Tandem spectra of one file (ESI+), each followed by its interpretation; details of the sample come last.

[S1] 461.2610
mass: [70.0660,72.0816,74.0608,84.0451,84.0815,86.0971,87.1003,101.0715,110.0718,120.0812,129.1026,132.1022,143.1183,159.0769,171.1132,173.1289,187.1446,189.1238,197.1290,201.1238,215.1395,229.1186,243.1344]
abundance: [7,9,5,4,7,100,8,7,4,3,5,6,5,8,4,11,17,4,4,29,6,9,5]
ion: ["C4H8N+","C4H10N+","C3H8NO+","C4H6NO+","C5H10N+","C5H12N+",null,"C4H9N2O+",null,null,"C6H13N2O+","C6H14NO2+","C7H15N2O+","C6H11N2O3+",null,"C8H17N2O2+","C9H19N2O2+","C8H17N2O3+","C10H17N2O2+","C9H17N2O3+","C10H19N2O3+","C10H17N2O4+","C11H19N2O4+"]
Call: The ion is C20H37N4O8+. tR 9.3 min.

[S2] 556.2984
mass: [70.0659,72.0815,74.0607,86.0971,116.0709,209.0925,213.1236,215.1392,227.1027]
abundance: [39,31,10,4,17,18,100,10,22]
ion: ["C4H8N+","C4H10N+","C3H8NO+","C5H12N+","C5H10NO2+","C10H13N2O3+","C10H17N2O3+","C10H19N2O3+",null]
Call: The ion is C25H42N5O9+. Likely class: Polypeptides. tR 9.3 min.

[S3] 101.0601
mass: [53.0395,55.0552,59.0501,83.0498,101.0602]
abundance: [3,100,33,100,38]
ion: [null,"C4H7+","C3H7O+","C5H7O+","C5H9O2+ precursor"]
Call: The ion is C5H9O2+. Possibly formed in the source. tR 9.3 min.

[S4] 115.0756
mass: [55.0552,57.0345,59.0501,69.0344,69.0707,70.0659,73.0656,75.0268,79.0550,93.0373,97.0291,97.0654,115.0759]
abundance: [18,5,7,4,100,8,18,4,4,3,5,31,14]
ion: ["C4H7+","C3H5O+","C3H7O+",null,"C5H9+",null,"C4H9O+",null,null,null,null,"C6H9O+","C6H11O2+ precursor"]
Call: C6H11O2+; most likely C6H10O2 as [M+H]+. No structure assigned. tR 9.3 min.

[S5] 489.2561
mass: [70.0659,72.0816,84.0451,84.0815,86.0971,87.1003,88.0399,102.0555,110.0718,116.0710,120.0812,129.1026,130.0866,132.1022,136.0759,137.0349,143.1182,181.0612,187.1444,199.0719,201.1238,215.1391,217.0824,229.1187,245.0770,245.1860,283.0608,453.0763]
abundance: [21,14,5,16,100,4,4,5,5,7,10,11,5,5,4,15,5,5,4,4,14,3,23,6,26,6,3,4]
ion: ["C4H8N+","C4H10N+","C4H6NO+","C5H10N+","C5H12N+",null,"C3H6NO2+","C4H8NO2+","C5H8N3+","C5H10NO2+","C8H10N+","C6H13N2O+","C6H12NO2+","C6H14NO2+","C8H10NO+","C6H5N2O2+","C7H15N2O+","C8H9N2O3+","C9H19N2O2+","C8H11N2O4+","C9H17N2O3+",null,"C8H13N2O5+","C10H17N2O4+","C9H13N2O6+","C12H25N2O3+",null,null]
Call: C21H37N4O9+; most likely C21H36N4O9 as [M+H]+. No structure assigned. tR 9.3 min.

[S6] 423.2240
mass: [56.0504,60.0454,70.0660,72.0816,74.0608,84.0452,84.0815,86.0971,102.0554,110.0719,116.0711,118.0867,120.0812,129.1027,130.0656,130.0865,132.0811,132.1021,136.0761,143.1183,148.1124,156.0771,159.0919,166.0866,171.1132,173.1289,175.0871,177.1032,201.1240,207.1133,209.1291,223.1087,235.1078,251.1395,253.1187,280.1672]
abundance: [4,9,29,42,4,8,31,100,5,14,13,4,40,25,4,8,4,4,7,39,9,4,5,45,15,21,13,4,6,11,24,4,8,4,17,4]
ion: [null,"C2H6NO+","C4H8N+","C4H10N+","C3H8NO+","C4H6NO+","C5H10N+","C5H12N+","C4H8NO2+","C5H8N3+","C5H10NO2+",null,"C8H10N+","C6H13N2O+",null,"C6H12NO2+","C9H10N+","C6H14NO2+","C8H10NO+","C7H15N2O+","C10H14N+",null,"C10H11N2+","C9H12NO2+","C8H15N2O2+","C8H17N2O2+","C10H11N2O+",null,"C9H17N2O3+","C11H15N2O2+","C11H17N2O2+",null,"C12H15N2O3+","C13H19N2O3+","C12H17N2O4+","C14H22N3O3+"]
Call: C20H31N4O6+; most likely C20H30N4O6 as [M+H]+. No structure assigned. tR 9.4 min.

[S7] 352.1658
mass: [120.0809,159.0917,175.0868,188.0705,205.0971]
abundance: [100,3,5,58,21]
ion: ["C8H10N+ phenylalanine immonium","C10H11N2+ tryptophan immonium","C10H11N2O+","C11H10NO2+ from *C(Cc1c[nH]c2ccccc12)C(=O)O","C11H13N2O2+ from *NC(Cc1c[nH]c2ccccc12)C(=O)O"]
Call: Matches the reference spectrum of H-phe-trp-oh. Formula C20H21N3O3, ion [M+H]+, structure N(C(=O)C(N)Cc1ccccc1)C(Cc1c[nH]c2ccccc12)C(=O)O. No standard was run, so an isomer is possible. tR 9.4 min.

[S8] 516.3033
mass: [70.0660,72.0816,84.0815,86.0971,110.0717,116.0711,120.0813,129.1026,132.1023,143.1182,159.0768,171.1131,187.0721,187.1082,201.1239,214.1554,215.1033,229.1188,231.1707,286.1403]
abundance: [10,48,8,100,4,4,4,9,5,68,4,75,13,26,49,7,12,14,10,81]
ion: ["C4H8N+","C4H10N+","C5H10N+","C5H12N+",null,null,"C8H10N+","C6H13N2O+","C6H14NO2+","C7H15N2O+",null,"C8H15N2O2+","C7H11N2O4+","C8H15N2O3+","C9H17N2O3+","C10H20N3O2+","C9H15N2O4+","C10H17N2O4+","C11H23N2O3+","C12H20N3O5+"]
Call: C23H42N5O8+; most likely C23H41N5O8 as [M+H]+. No structure assigned. tR 9.5 min.

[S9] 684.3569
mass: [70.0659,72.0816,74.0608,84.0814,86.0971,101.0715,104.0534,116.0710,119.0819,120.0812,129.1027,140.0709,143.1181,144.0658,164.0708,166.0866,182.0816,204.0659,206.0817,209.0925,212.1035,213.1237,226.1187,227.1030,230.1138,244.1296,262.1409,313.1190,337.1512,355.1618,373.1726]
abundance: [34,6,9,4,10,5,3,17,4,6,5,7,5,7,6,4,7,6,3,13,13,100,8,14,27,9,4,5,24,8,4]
ion: ["C4H8N+","C4H10N+","C3H8NO+","C5H10N+","C5H12N+","C4H9N2O+",null,"C5H10NO2+",null,"C8H10N+","C6H13N2O+","C7H10NO2+","C7H15N2O+","C6H10NO3+","C9H10NO2+","C9H12NO2+","C9H12NO3+","C11H10NO3+",null,"C10H13N2O3+","C9H14N3O3+","C10H17N2O3+","C10H16N3O3+","C10H15N2O4+","C9H16N3O4+","C10H18N3O4+","C10H20N3O5+","C17H17N2O4+",null,null,null]
Call: C30H50N7O11+; most likely C30H49N7O11 as [M+H]+. No structure assigned. tR 9.5 min.

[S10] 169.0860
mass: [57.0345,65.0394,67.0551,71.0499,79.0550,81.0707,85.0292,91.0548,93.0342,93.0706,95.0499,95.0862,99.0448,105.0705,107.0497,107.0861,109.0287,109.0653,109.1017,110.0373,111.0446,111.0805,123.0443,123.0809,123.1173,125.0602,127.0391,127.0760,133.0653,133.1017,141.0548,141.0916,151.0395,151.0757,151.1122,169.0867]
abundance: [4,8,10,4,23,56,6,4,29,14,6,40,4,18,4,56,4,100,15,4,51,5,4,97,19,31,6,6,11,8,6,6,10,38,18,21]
ion: ["C3H5O+","C5H5+","C5H7+","C4H7O+","C6H7+","C6H9+","C4H5O2+","C7H7+","C6H5O+","C7H9+","C6H7O+","C7H11+",null,"C8H9+",null,"C8H11+","C6H5O2+","C7H9O+",null,null,"C6H7O2+","C7H11O+",null,"C8H11O+",null,"C7H9O2+","C6H7O3+","C7H11O2+","C9H9O+",null,"C7H9O3+","C8H13O2+",null,"C9H11O2+",null,"C9H13O3+ precursor"]
Call: The ion is C9H13O3+. tR 9.5 min.
Chance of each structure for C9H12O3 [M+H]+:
  3-methyl-2-(3-oxobutyl)-2H-furan-5-one, CC(=O)CCC1OC(=O)C=C1C (0.09)
  Epoxyoxophorone, CC1(C)CC(=O)C2OC2(C)C1=O (0.04)
  2-(3-oxobutyl)cyclopentane-1,3-dione, CC(=O)CCC1C(=O)CCC1=O (0.03)
  CC(=O)CCC1=C(C)COC1=O (in silico) (0.03)
  none of these (0.81)

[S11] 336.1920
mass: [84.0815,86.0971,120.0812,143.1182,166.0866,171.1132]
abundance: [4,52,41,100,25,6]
ion: ["C5H10N+","C5H12N+","C8H10N+","C7H15N2O+","C9H12NO2+",null]
Call: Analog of H-Leu-Phe-OH (CC(C)CC(N)C(=O)NC(Cc1ccccc1)C(=O)O); mass difference +57.0215, +C2H3NO. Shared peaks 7, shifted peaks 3. So [M+H]+ of C17H25N3O4. The link is tentative. tR 9.5 min.

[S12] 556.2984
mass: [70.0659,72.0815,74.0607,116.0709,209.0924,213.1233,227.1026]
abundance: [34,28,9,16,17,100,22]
ion: ["C4H8N+","C4H10N+","C3H8NO+","C5H10NO2+","C10H13N2O3+",null,null]
Call: The ion is C25H42N5O9+. Likely class: Polypeptides. tR 9.5 min.

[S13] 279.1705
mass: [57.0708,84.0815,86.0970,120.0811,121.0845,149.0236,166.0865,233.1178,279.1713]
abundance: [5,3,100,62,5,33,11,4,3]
ion: [null,"C5H10N+","C5H12N+","C8H10N+",null,"C8H5O3+","C9H12NO2+",null,"C15H23N2O3+ precursor"]
Call: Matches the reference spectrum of H-Leu-Phe-OH. Formula C15H22N2O3, ion [M+H]+, structure CC(C)CC(N)C(=O)NC(Cc1ccccc1)C(=O)O. Isomers are not excluded. tR 9.5 min.

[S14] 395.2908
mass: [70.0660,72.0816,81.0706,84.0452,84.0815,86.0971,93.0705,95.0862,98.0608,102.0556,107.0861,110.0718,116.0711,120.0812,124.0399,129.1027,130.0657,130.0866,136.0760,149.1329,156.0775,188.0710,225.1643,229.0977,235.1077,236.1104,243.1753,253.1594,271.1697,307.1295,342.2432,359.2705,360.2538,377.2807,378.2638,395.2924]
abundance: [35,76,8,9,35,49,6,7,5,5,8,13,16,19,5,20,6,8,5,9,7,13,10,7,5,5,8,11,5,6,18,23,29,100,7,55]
ion: ["C4H8N+","C4H10N+","C6H9+","C4H6NO+","C5H10N+","C5H12N+","C7H9+","C7H11+","C5H8NO+","C4H8NO2+","C8H11+",null,"C5H10NO2+","C8H10N+","C6H6NO2+","C6H13N2O+","C9H8N+","C6H12NO2+","C8H10NO+","C11H17+",null,"C11H10NO2+",null,null,null,null,null,null,null,null,"C22H32NO2+","C22H35N2O2+","C22H34NO3+","C22H37N2O3+","C22H36NO4+","C22H39N2O4+ precursor"]
Call: The ion is C22H39N2O4+. tR 9.5 min.

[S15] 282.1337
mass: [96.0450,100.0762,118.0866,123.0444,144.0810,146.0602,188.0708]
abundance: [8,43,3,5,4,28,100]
ion: ["C5H6NO+","C5H10NO+",null,"C7H7O2+","C10H10N+","C9H8NO+","C11H10NO2+"]
Call: Best ion formula, uncertain: C14H20NO5+. tR 9.6 min.

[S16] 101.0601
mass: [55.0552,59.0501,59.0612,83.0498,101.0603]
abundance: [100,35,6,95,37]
ion: ["C4H7+","C3H7O+",null,"C5H7O+","C5H9O2+ precursor"]
Call: C5H9O2+; most likely C5H8O2 as [M+H]+. No structure assigned. tR 9.6 min.
Chance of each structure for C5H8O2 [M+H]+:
  5-valerolactone, O=C1CCCCO1 (0.24)
  pent-2-enoic acid, CCC=CC(=O)O (0.09)
  4-ethyloxetan-2-one, CCC1CC(=O)O1 (0.05)
  none of these (0.62)

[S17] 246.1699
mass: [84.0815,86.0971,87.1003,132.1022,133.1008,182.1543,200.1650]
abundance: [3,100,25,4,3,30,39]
ion: [null,"C5H12N+",null,"C6H14NO2+",null,"C11H20NO+","C11H22NO2+"]
Call: The ion is C12H24NO4+. Likely class: Carboxylic acids and derivatives. tR 9.6 min.

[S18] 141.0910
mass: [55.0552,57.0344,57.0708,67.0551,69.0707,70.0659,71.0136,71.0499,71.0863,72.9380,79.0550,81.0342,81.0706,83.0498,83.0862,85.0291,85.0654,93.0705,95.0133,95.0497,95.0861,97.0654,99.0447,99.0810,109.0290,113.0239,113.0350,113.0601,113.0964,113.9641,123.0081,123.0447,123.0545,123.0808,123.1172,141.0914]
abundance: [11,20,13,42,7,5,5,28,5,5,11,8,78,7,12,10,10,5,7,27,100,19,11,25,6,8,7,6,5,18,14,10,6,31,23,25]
ion: ["C4H7+","C3H5O+","C4H9+","C5H7+","C5H9+",null,"C3H3O2+","C4H7O+","C5H11+",null,"C6H7+","C5H5O+","C6H9+","C5H7O+","C6H11+","C4H5O2+","C5H9O+","C7H9+",null,"C6H7O+","C7H11+","C6H9O+","C5H7O2+","C6H11O+",null,null,null,"C6H9O2+","C7H13O+",null,null,null,null,"C8H11O+",null,"C8H13O2+ precursor"]
Call: C8H13O2+; most likely C8H12O2 as [M+H]+. No structure assigned. tR 9.6 min.

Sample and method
Species: Mus musculus
Acquired on: Q-Exactive
Study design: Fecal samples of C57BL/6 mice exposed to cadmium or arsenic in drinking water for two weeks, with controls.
Strain: C57BL/6
Medium: drinking water
Time: 2 weeks exposure
Method: nanoLC Q-Exactive positive DDA
Material: feces
Study: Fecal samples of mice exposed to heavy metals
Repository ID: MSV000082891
